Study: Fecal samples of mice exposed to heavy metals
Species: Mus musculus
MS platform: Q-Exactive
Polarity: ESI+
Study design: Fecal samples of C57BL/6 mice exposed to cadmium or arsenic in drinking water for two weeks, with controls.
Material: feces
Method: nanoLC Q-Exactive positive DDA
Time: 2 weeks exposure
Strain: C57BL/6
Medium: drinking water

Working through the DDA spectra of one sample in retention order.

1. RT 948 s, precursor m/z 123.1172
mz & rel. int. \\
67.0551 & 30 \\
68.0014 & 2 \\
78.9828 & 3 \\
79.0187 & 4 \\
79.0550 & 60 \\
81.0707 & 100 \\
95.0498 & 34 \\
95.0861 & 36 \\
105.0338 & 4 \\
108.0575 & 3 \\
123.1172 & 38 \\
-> Composition C9H15+; not identified further. Estimated probability 1.00.
Peaks:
- 123.1172 precursor
- 95.0861 C7H11+ loss of C2H4
- 81.0707 C6H9+ loss of C3H6
- 79.0550 C6H7+ loss of C3H8
- 67.0551 C5H7+ loss of C4H8

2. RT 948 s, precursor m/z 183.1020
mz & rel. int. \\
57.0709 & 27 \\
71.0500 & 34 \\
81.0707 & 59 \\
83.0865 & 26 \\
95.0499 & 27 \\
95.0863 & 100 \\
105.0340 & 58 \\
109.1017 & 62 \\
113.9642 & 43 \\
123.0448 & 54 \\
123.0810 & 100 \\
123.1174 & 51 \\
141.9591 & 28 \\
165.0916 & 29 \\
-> C10H15O3+; most likely C10H14O3 as [M+H]+. No structure assigned. Estimated probability 0.96.
Peaks:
- 165.0916 C10H13O2+ loss of H2O
- 123.0810 C8H11O+ loss of C2H4O2
- 123.0448 C7H7O2+ loss of C3H8O
- 109.1017 C8H13+ loss of C2H2O3
- 105.0340 C7H5O+ loss of C3H10O2
- 95.0863 C7H11+ loss of C3H4O3
- 95.0499 C6H7O+ loss of C4H8O2
- 83.0865 C6H11+
- 81.0707 C6H9+
- 71.0500 C4H7O+
- 57.0709 C4H9+

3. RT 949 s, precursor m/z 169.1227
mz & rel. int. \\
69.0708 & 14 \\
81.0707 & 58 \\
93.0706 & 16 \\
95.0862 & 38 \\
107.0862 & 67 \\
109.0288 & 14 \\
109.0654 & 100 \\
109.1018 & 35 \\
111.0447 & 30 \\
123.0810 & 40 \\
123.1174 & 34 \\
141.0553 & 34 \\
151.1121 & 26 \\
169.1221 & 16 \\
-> Composition C10H17O2+; not identified further. Estimated probability 1.00.
Peaks:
- 169.1221 precursor
- 151.1121 C10H15O+ loss of H2O
- 123.1174 C9H15+ loss of CH2O2
- 123.0810 C8H11O+ loss of C2H6O
- 111.0447 C6H7O2+ loss of C4H10
- 109.1018 C8H13+ loss of C2H4O2
- 109.0654 C7H9O+ loss of C3H8O
- 107.0862 C8H11+ loss of C2H6O2
- 95.0862 C7H11+ loss of C3H6O2
- 93.0706 C7H9+ loss of C3H8O2
- 81.0707 C6H9+ loss of C4H8O2
- 69.0708 C5H9+

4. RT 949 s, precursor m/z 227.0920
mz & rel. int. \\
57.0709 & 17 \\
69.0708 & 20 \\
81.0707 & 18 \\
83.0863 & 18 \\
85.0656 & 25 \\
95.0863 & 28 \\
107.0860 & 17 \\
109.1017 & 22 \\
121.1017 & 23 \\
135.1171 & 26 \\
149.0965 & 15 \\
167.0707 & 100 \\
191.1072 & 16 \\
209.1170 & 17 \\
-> C11H15O5+; most likely C11H14O5 as [M+H]+. No structure assigned. Estimated probability 0.91.
Peaks:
- 167.0707 C9H11O3+ loss of C2H4O2
- 149.0965 C10H13O+ loss of CH2O4
- 121.1017 C9H13+
- 109.1017 C8H13+
- 107.0860 C8H11+
- 95.0863 C7H11+
- 85.0656 C5H9O+
- 83.0863 C6H11+
- 81.0707 C6H9+
- 69.0708 C5H9+
- 57.0709 C4H9+

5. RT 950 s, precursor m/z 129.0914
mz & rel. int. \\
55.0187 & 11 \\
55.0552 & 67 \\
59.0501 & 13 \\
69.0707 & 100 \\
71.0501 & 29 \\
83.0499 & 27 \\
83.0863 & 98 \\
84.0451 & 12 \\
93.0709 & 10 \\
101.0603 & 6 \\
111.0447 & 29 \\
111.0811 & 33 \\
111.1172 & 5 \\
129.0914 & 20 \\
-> C7H13O2+; most likely C7H12O2 as [M+H]+. No structure assigned. Estimated probability 0.90.
Peaks:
- 129.0914 precursor
- 111.0811 C7H11O+ loss of H2O
- 101.0603 C5H9O2+ loss of C2H4
- 93.0709 C7H9+ loss of 2 H2O
- 83.0863 C6H11+ loss of CH2O2
- 83.0499 C5H7O+ loss of C2H6O
- 71.0501 C4H7O+ loss of C3H6O
- 69.0707 C5H9+ loss of C2H4O2
- 59.0501 C3H7O+ loss of C4H6O
- 55.0552 C4H7+ loss of C3H6O2
- 55.0187 C3H3O+ loss of C4H10O

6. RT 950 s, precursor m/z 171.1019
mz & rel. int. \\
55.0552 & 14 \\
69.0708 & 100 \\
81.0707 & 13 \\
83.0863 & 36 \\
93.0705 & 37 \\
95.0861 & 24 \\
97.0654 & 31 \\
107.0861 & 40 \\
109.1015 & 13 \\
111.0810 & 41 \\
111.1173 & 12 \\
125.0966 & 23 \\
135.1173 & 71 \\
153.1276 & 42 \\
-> C9H15O3+; most likely C9H14O3 as [M+H]+. No structure assigned. Estimated probability 0.95.
Possible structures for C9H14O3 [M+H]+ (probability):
- 4-hydroxybut-2-enyl 2-methylbut-2-enoate, CC=C(C)C(=O)OCC=CCO 0.18
- [(Z)-hex-2-enyl] 2-oxopropanoate, CCCC=CCOC(=O)C(C)=O 0.04
- not listed 0.78
Peaks:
- 125.0966 C8H13O+ loss of CH2O2
- 111.0810 C7H11O+ loss of C2H4O2
- 109.1015 C8H13+ loss of CH2O3
- 107.0861 C8H11+ loss of CH2O2 + H2O
- 97.0654 C6H9O+ loss of C3H6O2
- 95.0861 C7H11+ loss of C2H4O3
- 93.0705 C7H9+ loss of C2H6O3
- 83.0863 C6H11+ loss of C3H4O3
- 81.0707 C6H9+ loss of C3H6O3
- 69.0708 C5H9+
- 55.0552 C4H7+

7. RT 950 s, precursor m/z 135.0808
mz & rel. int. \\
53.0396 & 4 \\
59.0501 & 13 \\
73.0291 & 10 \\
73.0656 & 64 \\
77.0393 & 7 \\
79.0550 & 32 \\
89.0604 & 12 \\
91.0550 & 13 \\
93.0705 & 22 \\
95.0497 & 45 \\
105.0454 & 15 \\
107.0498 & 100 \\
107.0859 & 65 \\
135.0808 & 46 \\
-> Composition C9H11O+; not identified further. Estimated probability 1.00.
Possible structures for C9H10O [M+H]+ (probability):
- Cinnamic alcohol, OCC=Cc1ccccc1 0.09
- Allyl phenyl ether, C=CCOc1ccccc1 0.06
- not listed 0.85
Peaks:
- 135.0808 precursor
- 107.0859 C8H11+ loss of CO
- 107.0498 C7H7O+ loss of C2H4
- 95.0497 C6H7O+ loss of C3H4
- 93.0705 C7H9+ loss of C2H2O
- 91.0550 C7H7+ loss of C2H4O
- 79.0550 C6H7+ loss of C3H4O
- 77.0393 C6H5+ loss of C3H6O
- 59.0501 C3H7O+ loss of C6H4
- 53.0396 C4H5+ loss of C5H6O

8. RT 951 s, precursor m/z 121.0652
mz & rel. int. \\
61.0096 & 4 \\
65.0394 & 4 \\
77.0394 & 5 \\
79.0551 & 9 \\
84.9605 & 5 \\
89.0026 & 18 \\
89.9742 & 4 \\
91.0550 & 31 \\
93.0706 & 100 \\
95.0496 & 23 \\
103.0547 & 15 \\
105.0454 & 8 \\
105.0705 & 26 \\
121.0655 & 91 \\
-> Composition C8H9O+; not identified further. Class: Benzene and substituted derivatives. Estimated probability 1.00.
Peaks:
- 121.0655 precursor
- 103.0547 C8H7+ loss of H2O
- 95.0496 C6H7O+ loss of C2H2
- 93.0706 C7H9+ loss of CO
- 91.0550 C7H7+ loss of CH2O
- 79.0551 C6H7+ loss of C2H2O
- 77.0394 C6H5+ loss of C2H4O

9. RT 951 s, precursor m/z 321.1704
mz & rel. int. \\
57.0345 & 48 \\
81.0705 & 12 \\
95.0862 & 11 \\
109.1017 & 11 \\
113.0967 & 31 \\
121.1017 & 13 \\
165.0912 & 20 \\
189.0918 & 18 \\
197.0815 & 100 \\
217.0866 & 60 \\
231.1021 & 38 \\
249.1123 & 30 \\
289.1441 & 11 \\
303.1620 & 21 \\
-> Composition C18H25O5+; not identified further. Estimated probability 0.99.
Peaks:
- 303.1620 C18H23O4+ loss of H2O
- 289.1441 C17H21O4+ loss of CH4O
- 249.1123 C14H17O4+ loss of C4H8O
- 231.1021 C14H15O3+ loss of C4H10O2
- 217.0866 C13H13O3+
- 197.0815 C10H13O4+
- 189.0918 C12H13O2+
- 165.0912 C10H13O2+
- 121.1017 C9H13+
- 113.0967 C7H13O+
- 109.1017 C8H13+
- 95.0862 C7H11+
- 81.0705 C6H9+
- 57.0345 C3H5O+

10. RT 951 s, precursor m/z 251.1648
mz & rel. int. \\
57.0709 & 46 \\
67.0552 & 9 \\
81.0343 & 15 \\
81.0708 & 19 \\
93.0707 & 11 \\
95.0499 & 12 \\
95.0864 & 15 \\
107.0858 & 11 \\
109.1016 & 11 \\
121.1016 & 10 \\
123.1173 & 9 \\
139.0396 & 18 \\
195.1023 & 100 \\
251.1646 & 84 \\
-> Composition C15H23O3+; not identified further. Estimated probability 1.00.
Peaks:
- 251.1646 precursor
- 195.1023 C11H15O3+ loss of C4H8
- 139.0396 C7H7O3+
- 123.1173 C9H15+
- 121.1016 C9H13+
- 109.1016 C8H13+
- 107.0858 C8H11+
- 95.0864 C7H11+
- 95.0499 C6H7O+
- 93.0707 C7H9+
- 81.0708 C6H9+
- 81.0343 C5H5O+
- 67.0552 C5H7+
- 57.0709 C4H9+

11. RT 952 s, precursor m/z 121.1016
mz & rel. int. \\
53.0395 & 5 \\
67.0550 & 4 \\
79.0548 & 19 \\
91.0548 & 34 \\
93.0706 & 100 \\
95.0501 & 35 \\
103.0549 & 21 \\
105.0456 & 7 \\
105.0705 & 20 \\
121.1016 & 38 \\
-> Composition C9H13+; not identified further. Estimated probability 1.00.
Possible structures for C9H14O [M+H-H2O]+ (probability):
- 2-methylocta-3,5,7-trien-2-ol, C=CC=CC=CC(C)(C)O 0.06
- nona-3,5,7-trien-2-ol, CC=CC=CC=CC(C)O 0.06
- 2,6-dimethylhept-5-en-3-yn-2-ol, CC(C)=CC#CC(C)(C)O 0.04
- not listed 0.84
Peaks:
- 121.1016 precursor
- 105.0705 C8H9+ loss of CH4
- 93.0706 C7H9+ loss of C2H4
- 91.0548 C7H7+ loss of C2H6
- 79.0548 C6H7+ loss of C3H6
- 67.0550 C5H7+ loss of C4H6
- 53.0395 C4H5+ loss of C5H8

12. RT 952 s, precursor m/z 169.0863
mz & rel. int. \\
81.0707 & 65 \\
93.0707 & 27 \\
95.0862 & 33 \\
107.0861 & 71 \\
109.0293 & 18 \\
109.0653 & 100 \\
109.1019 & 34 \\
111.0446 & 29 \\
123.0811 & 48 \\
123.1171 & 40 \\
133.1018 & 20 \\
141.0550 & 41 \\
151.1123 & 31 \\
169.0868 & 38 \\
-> Composition C9H13O3+; not identified further. Estimated probability 0.99.
Peaks:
- 169.0868 precursor
- 141.0550 C7H9O3+ loss of C2H4
- 123.0811 C8H11O+ loss of CH2O2
- 111.0446 C6H7O2+ loss of C3H6O
- 109.0653 C7H9O+ loss of C2H4O2
- 109.0293 C6H5O2+ loss of C3H8O
- 107.0861 C8H11+ loss of CH2O3
- 95.0862 C7H11+ loss of C2H2O3
- 93.0707 C7H9+ loss of C2H4O3
- 81.0707 C6H9+ loss of C3H4O3

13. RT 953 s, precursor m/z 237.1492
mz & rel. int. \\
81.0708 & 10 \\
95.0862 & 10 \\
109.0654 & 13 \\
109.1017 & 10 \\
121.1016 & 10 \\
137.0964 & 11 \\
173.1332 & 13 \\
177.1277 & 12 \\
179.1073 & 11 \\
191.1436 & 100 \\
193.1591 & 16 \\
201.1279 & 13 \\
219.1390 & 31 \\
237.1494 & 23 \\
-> C14H21O3+; most likely C14H20O3 as [M+H]+. No structure assigned. Estimated probability 0.96.
Peaks:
- 237.1494 precursor
- 219.1390 C14H19O2+ loss of H2O
- 201.1279 C14H17O+ loss of 2 H2O
- 193.1591 C13H21O+ loss of CO2
- 191.1436 C13H19O+ loss of CH2O2
- 179.1073 C11H15O2+ loss of C3H6O
- 177.1277 C12H17O+ loss of C2H4O2
- 173.1332 C13H17+ loss of CH2O2 + H2O
- 137.0964 C9H13O+
- 121.1016 C9H13+
- 109.1017 C8H13+
- 109.0654 C7H9O+
- 95.0862 C7H11+
- 81.0708 C6H9+

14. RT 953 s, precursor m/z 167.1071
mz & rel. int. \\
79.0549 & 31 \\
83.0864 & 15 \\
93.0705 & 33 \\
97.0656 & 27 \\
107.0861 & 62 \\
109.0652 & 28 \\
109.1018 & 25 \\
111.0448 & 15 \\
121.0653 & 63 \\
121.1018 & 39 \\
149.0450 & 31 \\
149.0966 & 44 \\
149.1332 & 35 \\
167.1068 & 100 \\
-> Composition C10H15O2+; not identified further. Estimated probability 1.00.
Peaks:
- 167.1068 precursor
- 149.0966 C10H13O+ loss of H2O
- 121.1018 C9H13+ loss of CH2O2
- 121.0653 C8H9O+ loss of C2H6O
- 111.0448 C6H7O2+ loss of C4H8
- 109.1018 C8H13+ loss of C2H2O2
- 109.0652 C7H9O+ loss of C3H6O
- 107.0861 C8H11+ loss of C2H4O2
- 97.0656 C6H9O+ loss of C4H6O
- 93.0705 C7H9+ loss of C3H6O2
- 83.0864 C6H11+ loss of C4H4O2
- 79.0549 C6H7+ loss of C4H8O2

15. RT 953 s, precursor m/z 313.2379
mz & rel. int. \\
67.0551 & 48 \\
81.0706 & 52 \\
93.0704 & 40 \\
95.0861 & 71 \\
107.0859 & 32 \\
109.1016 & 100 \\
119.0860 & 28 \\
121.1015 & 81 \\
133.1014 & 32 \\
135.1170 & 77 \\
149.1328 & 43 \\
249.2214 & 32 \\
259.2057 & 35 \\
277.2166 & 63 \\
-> Composition C18H33O4+; not identified further. Estimated probability 1.00.
Peaks:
- 277.2166 C18H29O2+ loss of 2 H2O
- 259.2057 C18H27O+ loss of 3 H2O
- 249.2214 C17H29O+ loss of CH2O2 + H2O
- 149.1328 C11H17+
- 135.1170 C10H15+
- 133.1014 C10H13+
- 121.1015 C9H13+
- 119.0860 C9H11+
- 109.1016 C8H13+
- 107.0859 C8H11+
- 95.0861 C7H11+
- 93.0704 C7H9+
- 81.0706 C6H9+
- 67.0551 C5H7+

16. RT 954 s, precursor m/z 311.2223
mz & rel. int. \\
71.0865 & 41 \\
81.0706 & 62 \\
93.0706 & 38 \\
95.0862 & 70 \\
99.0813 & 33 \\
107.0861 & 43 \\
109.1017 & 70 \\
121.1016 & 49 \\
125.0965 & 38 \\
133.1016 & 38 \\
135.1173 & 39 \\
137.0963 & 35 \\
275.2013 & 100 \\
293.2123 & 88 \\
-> Composition C18H31O4+; not identified further. Class: Fatty Acyls. Estimated probability 1.00.
Peaks:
- 293.2123 C18H29O3+ loss of H2O
- 275.2013 C18H27O2+ loss of 2 H2O
- 137.0963 C9H13O+
- 135.1173 C10H15+
- 133.1016 C10H13+
- 125.0965 C8H13O+
- 121.1016 C9H13+
- 109.1017 C8H13+
- 107.0861 C8H11+
- 99.0813 C6H11O+
- 95.0862 C7H11+
- 93.0706 C7H9+
- 81.0706 C6H9+
- 71.0865 C5H11+

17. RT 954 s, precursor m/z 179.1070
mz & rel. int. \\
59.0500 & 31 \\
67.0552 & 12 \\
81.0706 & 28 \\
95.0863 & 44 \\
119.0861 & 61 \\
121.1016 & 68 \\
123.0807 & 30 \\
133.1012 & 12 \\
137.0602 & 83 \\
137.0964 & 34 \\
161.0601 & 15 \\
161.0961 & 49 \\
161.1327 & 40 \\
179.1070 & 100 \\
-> Composition C11H15O2+; not identified further. Estimated probability 1.00.
Peaks:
- 179.1070 precursor
- 161.0961 C11H13O+ loss of H2O
- 137.0964 C9H13O+ loss of C2H2O
- 137.0602 C8H9O2+ loss of C3H6
- 133.1012 C10H13+ loss of CH2O2
- 123.0807 C8H11O+ loss of C3H4O
- 121.1016 C9H13+ loss of C2H2O2
- 119.0861 C9H11+ loss of C2H4O2
- 95.0863 C7H11+ loss of C4H4O2
- 81.0706 C6H9+ loss of C5H6O2
- 67.0552 C5H7+
- 59.0500 C3H7O+

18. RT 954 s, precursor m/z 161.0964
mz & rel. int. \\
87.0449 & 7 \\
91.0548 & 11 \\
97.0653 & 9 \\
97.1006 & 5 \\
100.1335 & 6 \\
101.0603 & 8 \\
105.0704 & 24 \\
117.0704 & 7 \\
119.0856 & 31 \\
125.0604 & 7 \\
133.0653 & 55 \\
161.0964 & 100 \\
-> Composition C11H13O+; not identified further. Estimated probability 0.99.
Possible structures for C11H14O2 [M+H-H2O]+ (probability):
- 3-(4-ethylphenyl)propanoic Acid, CCc1ccc(CCC(=O)O)cc1 0.11
- Ethyl 3-phenylpropionate, CCOC(=O)CCc1ccccc1 0.04
- not listed 0.85
Peaks:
- 161.0964 precursor
- 133.0653 C9H9O+ loss of C2H4
- 119.0856 C9H11+ loss of C2H2O
- 117.0704 C9H9+ loss of C2H4O
- 105.0704 C8H9+ loss of C3H4O
- 97.0653 C6H9O+ loss of C5H4
- 91.0548 C7H7+ loss of C4H6O

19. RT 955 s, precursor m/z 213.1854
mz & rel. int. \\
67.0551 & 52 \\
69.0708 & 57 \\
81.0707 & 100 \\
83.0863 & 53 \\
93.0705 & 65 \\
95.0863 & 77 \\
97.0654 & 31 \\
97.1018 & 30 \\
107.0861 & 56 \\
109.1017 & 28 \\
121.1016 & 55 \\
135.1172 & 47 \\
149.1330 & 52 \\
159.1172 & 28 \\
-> Composition C13H25O2+; not identified further. Estimated probability 1.00.
Peaks:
- 149.1330 C11H17+ loss of C2H8O2
- 135.1172 C10H15+ loss of C3H10O2
- 109.1017 C8H13+
- 107.0861 C8H11+
- 97.1018 C7H13+
- 97.0654 C6H9O+
- 95.0863 C7H11+
- 93.0705 C7H9+
- 83.0863 C6H11+
- 81.0707 C6H9+
- 69.0708 C5H9+
- 67.0551 C5H7+

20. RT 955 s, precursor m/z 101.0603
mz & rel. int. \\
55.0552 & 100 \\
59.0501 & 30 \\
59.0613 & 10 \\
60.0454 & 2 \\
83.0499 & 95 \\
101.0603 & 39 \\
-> Composition C5H9O2+; not identified further. Class: Lactones. Estimated probability 1.00.
Peaks:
- 101.0603 precursor
- 83.0499 C5H7O+ loss of H2O
- 59.0501 C3H7O+ loss of C2H2O
- 55.0552 C4H7+ loss of CH2O2

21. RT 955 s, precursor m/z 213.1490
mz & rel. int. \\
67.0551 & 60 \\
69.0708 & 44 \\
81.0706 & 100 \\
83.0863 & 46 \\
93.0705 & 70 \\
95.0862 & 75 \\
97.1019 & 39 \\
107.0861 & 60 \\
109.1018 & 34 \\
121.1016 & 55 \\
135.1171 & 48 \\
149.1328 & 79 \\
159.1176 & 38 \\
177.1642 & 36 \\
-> Composition C12H21O3+; not identified further. Estimated probability 1.00.
Possible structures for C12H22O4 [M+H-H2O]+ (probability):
- Dodecanedioic acid, O=C(O)CCCCCCCCCCC(=O)O 0.13
- not listed 0.87
Peaks:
- 159.1176 C12H15+ loss of 3 H2O
- 149.1328 C11H17+ loss of CH2O2 + H2O
- 135.1171 C10H15+ loss of C2H6O3
- 121.1016 C9H13+ loss of C3H8O3
- 109.1018 C8H13+
- 107.0861 C8H11+
- 97.1019 C7H13+
- 95.0862 C7H11+
- 93.0705 C7H9+
- 83.0863 C6H11+
- 81.0706 C6H9+
- 69.0708 C5H9+
- 67.0551 C5H7+

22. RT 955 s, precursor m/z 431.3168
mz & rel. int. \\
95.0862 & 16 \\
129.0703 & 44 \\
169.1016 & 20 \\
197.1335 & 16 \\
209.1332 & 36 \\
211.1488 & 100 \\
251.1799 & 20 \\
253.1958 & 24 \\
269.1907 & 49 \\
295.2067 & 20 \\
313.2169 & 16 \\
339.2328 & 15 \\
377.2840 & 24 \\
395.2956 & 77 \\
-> Composition C27H43O4+; not identified further. Class: Steroids and steroid derivatives. Estimated probability 1.00.
Peaks:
- 395.2956 C27H39O2+ loss of 2 H2O
- 377.2840 C27H37O+ loss of 3 H2O
- 313.2169 C21H29O2+
- 269.1907 C19H25O+
- 253.1958 C19H25+
- 211.1488 C16H19+
- 209.1332 C16H17+
- 197.1335 C15H17+
- 169.1016 C13H13+
- 129.0703 C10H9+
- 95.0862 C7H11+

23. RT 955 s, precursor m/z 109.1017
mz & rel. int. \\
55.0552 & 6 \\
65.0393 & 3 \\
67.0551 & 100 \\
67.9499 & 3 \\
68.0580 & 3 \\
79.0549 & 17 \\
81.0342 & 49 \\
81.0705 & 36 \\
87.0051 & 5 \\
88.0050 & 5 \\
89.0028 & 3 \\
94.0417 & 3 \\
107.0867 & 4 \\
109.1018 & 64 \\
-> Composition C8H13+; not identified further. Estimated probability 1.00.
Peaks:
- 109.1018 precursor
- 81.0705 C6H9+ loss of C2H4
- 79.0549 C6H7+ loss of C2H6
- 67.0551 C5H7+ loss of C3H6
- 55.0552 C4H7+ loss of C4H6

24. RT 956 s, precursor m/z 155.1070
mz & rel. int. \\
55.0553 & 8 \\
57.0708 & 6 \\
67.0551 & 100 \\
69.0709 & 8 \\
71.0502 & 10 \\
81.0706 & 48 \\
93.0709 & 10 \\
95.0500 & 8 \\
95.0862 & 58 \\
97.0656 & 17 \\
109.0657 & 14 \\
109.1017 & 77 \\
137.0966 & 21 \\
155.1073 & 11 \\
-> Composition C9H15O2+; not identified further. Estimated probability 1.00.
Peaks:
- 155.1073 precursor
- 137.0966 C9H13O+ loss of H2O
- 109.1017 C8H13+ loss of CH2O2
- 109.0657 C7H9O+ loss of C2H6O
- 97.0656 C6H9O+ loss of C3H6O
- 95.0862 C7H11+ loss of C2H4O2
- 95.0500 C6H7O+ loss of C3H8O
- 93.0709 C7H9+ loss of C2H6O2
- 81.0706 C6H9+ loss of C3H6O2
- 71.0502 C4H7O+ loss of C5H8O
- 69.0709 C5H9+ loss of C4H6O2
- 67.0551 C5H7+ loss of C4H8O2
- 57.0708 C4H9+ loss of C5H6O2
- 55.0553 C4H7+

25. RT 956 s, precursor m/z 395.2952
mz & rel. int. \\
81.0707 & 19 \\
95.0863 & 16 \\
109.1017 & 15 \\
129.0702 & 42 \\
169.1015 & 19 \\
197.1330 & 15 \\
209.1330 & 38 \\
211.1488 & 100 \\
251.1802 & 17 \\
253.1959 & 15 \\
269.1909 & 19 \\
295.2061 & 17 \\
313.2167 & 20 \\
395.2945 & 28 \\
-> Composition C27H39O2+; not identified further. Class: Steroids and steroid derivatives. Estimated probability 0.99. May be an in-source fragment of 22.
Peaks:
- 395.2945 precursor
- 313.2167 C21H29O2+ loss of C6H10
- 295.2061 C21H27O+
- 269.1909 C19H25O+
- 253.1959 C19H25+
- 251.1802 C19H23+
- 211.1488 C16H19+
- 209.1330 C16H17+
- 197.1330 C15H17+
- 169.1015 C13H13+
- 129.0702 C10H9+
- 109.1017 C8H13+
- 95.0863 C7H11+
- 81.0707 C6H9+

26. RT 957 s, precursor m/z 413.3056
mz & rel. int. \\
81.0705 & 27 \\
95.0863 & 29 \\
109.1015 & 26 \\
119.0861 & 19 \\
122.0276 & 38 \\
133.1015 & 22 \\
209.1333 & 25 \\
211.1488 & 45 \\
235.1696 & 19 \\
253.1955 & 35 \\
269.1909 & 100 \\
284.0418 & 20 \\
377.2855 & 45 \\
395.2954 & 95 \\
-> Composition C27H41O3+; not identified further. Class: Steroids and steroid derivatives. Estimated probability 1.00.
Peaks:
- 395.2954 C27H39O2+ loss of H2O
- 377.2855 C27H37O+ loss of 2 H2O
- 269.1909 C19H25O+
- 253.1955 C19H25+
- 235.1696 C15H23O2+
- 211.1488 C16H19+
- 209.1333 C16H17+
- 133.1015 C10H13+
- 119.0861 C9H11+
- 109.1015 C8H13+
- 95.0863 C7H11+
- 81.0705 C6H9+

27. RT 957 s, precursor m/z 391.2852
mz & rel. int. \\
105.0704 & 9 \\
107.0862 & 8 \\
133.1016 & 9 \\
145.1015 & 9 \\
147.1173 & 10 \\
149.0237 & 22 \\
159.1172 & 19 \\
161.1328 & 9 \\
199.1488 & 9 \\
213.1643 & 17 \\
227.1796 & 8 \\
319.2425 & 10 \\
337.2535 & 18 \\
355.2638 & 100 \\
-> C24H39O4+; most likely C24H38O4 as [M+H]+. No structure assigned. Class: Steroids and steroid derivatives. Estimated probability 0.79.
Possible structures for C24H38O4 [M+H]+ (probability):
- CC(CCC(=O)O)C1CCC2C3CC(=O)C4CC(O)CCC4(C)C3CCC12C 0.09
- 3beta,7beta-Dihydroxychol-5-en-24-oic Acid, CC(CCC(=O)O)C1CCC2C3C(O)C=C4CC(O)CCC4(C)C3CCC12C 0.05
- not listed 0.86
Peaks:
- 355.2638 C24H35O2+ loss of 2 H2O
- 337.2535 C24H33O+ loss of 3 H2O
- 319.2425 C24H31+ loss of H8O4
- 227.1796 C17H23+
- 213.1643 C16H21+
- 199.1488 C15H19+
- 161.1328 C12H17+
- 159.1172 C12H15+
- 149.0237 C8H5O3+
- 147.1173 C11H15+
- 145.1015 C11H13+
- 133.1016 C10H13+
- 107.0862 C8H11+
- 105.0704 C8H9+

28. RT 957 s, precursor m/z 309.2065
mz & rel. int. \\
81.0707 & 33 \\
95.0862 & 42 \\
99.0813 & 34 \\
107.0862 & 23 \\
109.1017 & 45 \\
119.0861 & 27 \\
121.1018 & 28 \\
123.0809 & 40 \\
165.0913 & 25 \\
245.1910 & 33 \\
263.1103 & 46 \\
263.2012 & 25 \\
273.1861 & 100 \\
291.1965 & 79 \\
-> Composition C18H29O4+; not identified further. Estimated probability 1.00.
Peaks:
- 291.1965 C18H27O3+ loss of H2O
- 273.1861 C18H25O2+ loss of 2 H2O
- 263.2012 C17H27O2+ loss of CH2O2
- 245.1910 C17H25O+ loss of CH2O2 + H2O
- 165.0913 C10H13O2+
- 123.0809 C8H11O+
- 121.1018 C9H13+
- 119.0861 C9H11+
- 109.1017 C8H13+
- 107.0862 C8H11+
- 99.0813 C6H11O+
- 95.0862 C7H11+
- 81.0707 C6H9+

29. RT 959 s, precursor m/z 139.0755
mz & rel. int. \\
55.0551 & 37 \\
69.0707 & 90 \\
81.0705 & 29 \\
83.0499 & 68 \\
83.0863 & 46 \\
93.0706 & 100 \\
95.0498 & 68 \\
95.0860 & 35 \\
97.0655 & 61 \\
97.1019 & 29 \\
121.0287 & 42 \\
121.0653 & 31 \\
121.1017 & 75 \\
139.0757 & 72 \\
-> C8H11O2+; most likely C8H10O2 as [M+H]+. No structure assigned. Estimated probability 0.96.
Peaks:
- 139.0757 precursor
- 121.0653 C8H9O+ loss of H2O
- 97.0655 C6H9O+ loss of C2H2O
- 95.0860 C7H11+ loss of CO2
- 95.0498 C6H7O+ loss of C2H4O
- 93.0706 C7H9+ loss of CH2O2
- 83.0863 C6H11+ loss of C2O2
- 83.0499 C5H7O+ loss of C3H4O
- 81.0705 C6H9+ loss of C2H2O2
- 69.0707 C5H9+ loss of C3H2O2
- 55.0551 C4H7+ loss of C4H4O2

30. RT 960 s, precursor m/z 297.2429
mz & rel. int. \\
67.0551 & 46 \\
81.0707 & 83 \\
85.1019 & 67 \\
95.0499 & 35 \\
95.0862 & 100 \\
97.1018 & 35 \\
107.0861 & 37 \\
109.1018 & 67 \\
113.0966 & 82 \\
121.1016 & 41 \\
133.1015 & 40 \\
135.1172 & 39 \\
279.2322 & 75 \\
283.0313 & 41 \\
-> Composition C18H33O3+; not identified further. Estimated probability 1.00.
Peaks:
- 279.2322 C18H31O2+ loss of H2O
- 135.1172 C10H15+
- 133.1015 C10H13+
- 121.1016 C9H13+
- 113.0966 C7H13O+
- 109.1018 C8H13+
- 107.0861 C8H11+
- 97.1018 C7H13+
- 95.0862 C7H11+
- 95.0499 C6H7O+
- 85.1019 C6H13+
- 81.0707 C6H9+
- 67.0551 C5H7+
